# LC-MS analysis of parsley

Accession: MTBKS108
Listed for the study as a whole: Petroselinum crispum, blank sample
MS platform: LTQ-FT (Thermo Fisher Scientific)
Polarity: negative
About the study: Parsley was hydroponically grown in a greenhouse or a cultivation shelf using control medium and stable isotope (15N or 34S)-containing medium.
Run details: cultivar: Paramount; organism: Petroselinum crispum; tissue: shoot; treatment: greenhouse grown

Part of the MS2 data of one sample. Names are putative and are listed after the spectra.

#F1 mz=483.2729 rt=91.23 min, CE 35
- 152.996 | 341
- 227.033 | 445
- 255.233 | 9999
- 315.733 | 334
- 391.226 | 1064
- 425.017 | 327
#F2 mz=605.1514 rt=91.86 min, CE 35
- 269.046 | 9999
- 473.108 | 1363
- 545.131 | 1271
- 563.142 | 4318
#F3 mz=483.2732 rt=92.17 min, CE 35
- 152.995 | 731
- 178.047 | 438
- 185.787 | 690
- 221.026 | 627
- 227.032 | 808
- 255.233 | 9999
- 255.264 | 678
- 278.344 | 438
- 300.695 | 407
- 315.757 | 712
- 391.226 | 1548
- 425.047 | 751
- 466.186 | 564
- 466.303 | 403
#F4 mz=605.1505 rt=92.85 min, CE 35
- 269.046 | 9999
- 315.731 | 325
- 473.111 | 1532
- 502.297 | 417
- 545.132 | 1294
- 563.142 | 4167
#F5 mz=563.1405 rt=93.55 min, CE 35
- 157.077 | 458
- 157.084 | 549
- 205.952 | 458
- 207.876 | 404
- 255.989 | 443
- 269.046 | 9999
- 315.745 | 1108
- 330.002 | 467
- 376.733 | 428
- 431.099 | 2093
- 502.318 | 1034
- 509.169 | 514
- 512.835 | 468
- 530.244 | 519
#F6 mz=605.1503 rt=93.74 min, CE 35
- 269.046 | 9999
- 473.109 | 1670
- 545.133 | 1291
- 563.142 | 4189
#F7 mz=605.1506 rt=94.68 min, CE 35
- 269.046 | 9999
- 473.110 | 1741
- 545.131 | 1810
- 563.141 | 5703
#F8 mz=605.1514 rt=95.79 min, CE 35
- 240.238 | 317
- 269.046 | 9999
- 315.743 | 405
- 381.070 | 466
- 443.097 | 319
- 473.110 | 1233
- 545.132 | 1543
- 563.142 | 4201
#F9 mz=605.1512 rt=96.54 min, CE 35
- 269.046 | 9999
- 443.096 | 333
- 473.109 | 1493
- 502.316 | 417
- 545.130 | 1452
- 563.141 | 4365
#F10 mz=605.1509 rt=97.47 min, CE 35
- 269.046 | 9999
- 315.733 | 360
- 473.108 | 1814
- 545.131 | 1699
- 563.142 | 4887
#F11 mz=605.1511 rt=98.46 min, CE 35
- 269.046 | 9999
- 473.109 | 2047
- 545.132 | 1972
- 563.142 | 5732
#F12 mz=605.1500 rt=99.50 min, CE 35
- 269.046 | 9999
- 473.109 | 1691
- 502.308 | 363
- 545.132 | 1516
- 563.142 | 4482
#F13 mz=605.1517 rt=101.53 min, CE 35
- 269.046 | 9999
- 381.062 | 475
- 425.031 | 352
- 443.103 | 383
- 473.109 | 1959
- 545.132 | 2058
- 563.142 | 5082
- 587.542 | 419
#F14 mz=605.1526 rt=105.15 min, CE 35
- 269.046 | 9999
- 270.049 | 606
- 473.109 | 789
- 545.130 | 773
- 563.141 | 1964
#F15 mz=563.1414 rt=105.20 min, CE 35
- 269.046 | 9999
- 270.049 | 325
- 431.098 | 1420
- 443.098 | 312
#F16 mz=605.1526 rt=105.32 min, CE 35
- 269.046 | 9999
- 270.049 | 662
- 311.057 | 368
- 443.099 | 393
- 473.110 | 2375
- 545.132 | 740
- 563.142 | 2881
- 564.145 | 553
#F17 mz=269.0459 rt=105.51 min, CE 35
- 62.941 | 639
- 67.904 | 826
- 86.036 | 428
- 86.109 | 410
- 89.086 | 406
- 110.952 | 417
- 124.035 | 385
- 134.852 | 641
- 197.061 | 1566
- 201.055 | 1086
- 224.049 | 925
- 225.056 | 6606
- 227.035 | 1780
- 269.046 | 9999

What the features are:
F1 (483.2729): lysophosphatidylglycerol; LPG 16:0; C22H45O9P; [M-H]-.
Fragment ions: 227.033 C6H12O7P-; 255.233 C16H31O2-; 391.226 C19H36O6P-
F2 (605.1514): The ion is C28H29O15-.
Fragment ions: 269.046 C15H9O5-; 473.108 C23H21O11-; 545.131 C26H25O13-; 563.142 C26H27O14-
F3 (483.2732): Fragments are those of a lysophosphatidylglycerol. Mass fits LPG 16:0, C22H45O9P, as [M-H]-.
Fragment ions: 152.995 C3H6O5P-; 227.032 C6H12O7P-; 255.233 C16H31O2-; 391.226 C19H36O6P-
F4 (605.1505): The ion is C28H29O15-.
Fragment ions: 269.046 C15H9O5-; 473.111 C23H21O11-; 545.132 C26H25O13-; 563.142 C26H27O14-
F5 (563.1405): The ion is C26H27O14-.
Ranked candidates for C26H28O14 [M-H]-: Apiin, O=c1cc(-c2ccc(O)cc2)oc2cc(OC3OC(CO)C(O)C(O)C3OC3OCC(O)(CO)C3O)cc(O)c12 6%; O=c1cc(-c2ccc(O)cc2)oc2cc(OC3OC(CO)C(OC4OCC(O)(CO)C4O)C(O)C3O)cc(O)c12 4%; O=c1cc(-c2ccc(O)cc2)oc2cc(OC3OC(CO)C(O)C(O)C3OC3OCC(O)C(O)C3O)cc(O)c12 3%; other 87%
Fragment ions: 269.046 C15H9O5-; 431.099 C21H19O10-
F6 (605.1503): The ion is C28H29O15-. (p = 1.00).
Fragment ions: 269.046 C15H9O5-; 473.109 C23H21O11-; 563.142 C26H27O14-
F7 (605.1506): The ion is C28H29O15-. (p = 1.00).
Fragment ions: 269.046 C15H9O5-; 473.110 C23H21O11-; 545.131 C26H25O13-; 563.141 C26H27O14-
F8 (605.1514): The ion is C28H29O15-.
Fragment ions: 269.046 C15H9O5-; 473.110 C23H21O11-; 545.132 C26H25O13-; 563.142 C26H27O14-
F9 (605.1512): The ion is C28H29O15-. (p = 1.00).
Fragment ions: 269.046 C15H9O5-; 473.109 C23H21O11-; 545.130 C26H25O13-; 563.141 C26H27O14-
F10 (605.1509): The ion is C28H29O15-. (p = 1.00).
Fragment ions: 269.046 C15H9O5-; 473.108 C23H21O11-; 545.131 C26H25O13-; 563.142 C26H27O14-
F11 (605.1511): The ion is C28H29O15-. (p = 1.00).
Fragment ions: 269.046 C15H9O5-; 473.109 C23H21O11-; 545.132 C26H25O13-; 563.142 C26H27O14-
F12 (605.1500): The ion is C28H29O15-.
Fragment ions: 269.046 C15H9O5-; 473.109 C23H21O11-; 545.132 C26H25O13-; 563.142 C26H27O14-
F13 (605.1517): The ion is C28H29O15-.
Fragment ions: 269.046 C15H9O5-; 381.062 C20H13O8-; 473.109 C23H21O11-; 545.132 C26H25O13-; 563.142 C26H27O14-
F14 (605.1526): C28H29O15-; most likely C28H30O15 as [M-H]-. No structure assigned. (p = 0.99).
Ranked candidates for C28H30O15 [M-H]-: 6''-Acetylapiin, CC(=O)OCC1OC(Oc2cc(O)c3c(=O)cc(-c4ccc(O)cc4)oc3c2)C(OC2OCC(O)(CO)C2O)C(O)C1O 15%; other 85%
Fragment ions: 269.046 C15H9O5-; 473.109 C23H21O11-; 545.130 C26H25O13-; 563.141 C26H27O14-
F15 (563.1414): Putatively Apiin (C26H28O14, [M-H]-): O=c1cc(-c2ccc(O)cc2)oc2cc(OC3OC(CO)C(O)C(O)C3OC3OCC(O)(CO)C3O)cc(O)c12 Stereochemistry is not determined. Co-elutes with F14, which gives this ion as a fragment: possibly formed in the source.
Fragment ions: 269.046 C15H9O5-; 431.098 C21H19O10-; 443.098 C22H19O10-
F16 (605.1526): C28H29O15-; most likely C28H30O15 as [M-H]-. No structure assigned. (p = 0.99).
Ranked candidates for C28H30O15 [M-H]-: 6''-Acetylapiin, CC(=O)OCC1OC(Oc2cc(O)c3c(=O)cc(-c4ccc(O)cc4)oc3c2)C(OC2OCC(O)(CO)C2O)C(O)C1O 15%; other 85%
Fragment ions: 269.046 C15H9O5-; 473.110 C23H21O11-; 545.132 C26H25O13-; 563.142 C26H27O14-
F17 (269.0459): C15H9O5-; most likely C15H10O5 as [M-H]-. No structure assigned.
Ranked candidates for C15H10O5 [M-H]-: Apigenin, O=c1cc(-c2ccc(O)cc2)oc2cc(O)cc(O)c12 9%; Strepsilin, Cc1cc(O)cc2oc3cc(O)c4c(c3c12)COC4=O 6%; Emodin, Cc1cc(O)c2c(c1)C(=O)c1cc(O)cc(O)c1C2=O 5%; other 80%
Fragment ions: 197.061 C13H9O2-; 224.049 C14H8O3-•; 225.056 C14H9O3-; 227.035 C13H7O4-; 269.046 precursor
